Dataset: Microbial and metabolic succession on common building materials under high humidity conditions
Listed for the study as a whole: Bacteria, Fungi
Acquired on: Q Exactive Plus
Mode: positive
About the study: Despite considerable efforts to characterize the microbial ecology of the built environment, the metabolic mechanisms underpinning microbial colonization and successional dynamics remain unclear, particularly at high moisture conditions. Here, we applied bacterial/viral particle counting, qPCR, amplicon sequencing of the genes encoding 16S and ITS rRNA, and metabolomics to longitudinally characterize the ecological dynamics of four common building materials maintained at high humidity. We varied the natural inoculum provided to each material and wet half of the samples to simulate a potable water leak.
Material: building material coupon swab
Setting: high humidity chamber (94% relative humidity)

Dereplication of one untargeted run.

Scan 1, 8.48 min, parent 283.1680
1) 59.050|7 [C3H7O+]
2) 81.070|6 [C6H9+]
3) 85.065|99 [C5H9O+]
4) 107.085|7 [C8H11+]
5) 195.116|16 [C15H15+]
6) 199.111|8 [C14H15O+]
7) 219.137|9 [C14H19O2+]
8) 223.111|8 [C16H15O+]
9) 225.127|31 [C16H17O+]
10) 237.165|14
11) 247.147|6 [C19H19+]
12) 250.135|15 [C18H18O+•]
13) 265.160|51
14) 283.168|100 [precursor]
Assignment: The ion is C19H23O2+. (p = 1.00)

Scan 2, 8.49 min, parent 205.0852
1) 57.070|10 [C4H9+]
2) 83.050|15 [C5H7O+]
3) 87.044|14 [C4H7O2+]
4) 105.070|9 [C8H9+]
5) 107.086|14 [C8H11+]
6) 109.101|7
7) 131.086|4
8) 145.101|6
9) 149.023|100 [C8H5O3+]
10) 150.026|4
11) 159.117|7
12) 187.075|7 [C12H11O2+]
13) 187.148|6
14) 205.086|11 [precursor]
Assignment: The ion is C12H13O3+. (p = 0.99)

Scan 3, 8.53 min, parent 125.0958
1) 55.055|28 [C4H7+]
2) 67.055|7 [C5H7+]
3) 69.034|9 [C4H5O+]
4) 79.055|34 [C6H7+]
5) 81.015|9
6) 81.070|30 [C6H9+]
7) 83.050|24 [C5H7O+]
8) 84.960|12
9) 97.029|21
10) 97.065|7 [C6H9O+]
11) 97.101|10 [C7H13+]
12) 107.086|38 [C8H11+]
13) 111.021|9
14) 125.096|100 [precursor]
Assignment: The ion is C8H13O+. (p = 0.99)

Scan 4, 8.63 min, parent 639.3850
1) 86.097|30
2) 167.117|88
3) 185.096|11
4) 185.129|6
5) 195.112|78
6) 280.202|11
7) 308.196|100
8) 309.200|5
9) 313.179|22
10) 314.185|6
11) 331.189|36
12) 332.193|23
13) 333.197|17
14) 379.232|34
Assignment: No confident match or formula.

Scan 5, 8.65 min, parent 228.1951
1) 67.055|33 [C5H7+]
2) 69.070|22 [C5H9+]
3) 81.070|49 [C6H9+]
4) 83.086|38 [C6H11+]
5) 93.070|18 [C7H9+]
6) 95.086|100 [C7H11+]
7) 97.101|24 [C7H13+]
8) 109.101|75 [C8H13+]
9) 119.085|23 [C9H11+]
10) 133.101|28 [C10H13+]
11) 147.116|16 [C11H15+]
12) 163.940|21
13) 175.148|72 [C13H19+]
14) 193.158|20 [C13H21O+]
Assignment: The ion is C13H26NO2+. Class: Fatty Acyls. (p = 1.00)
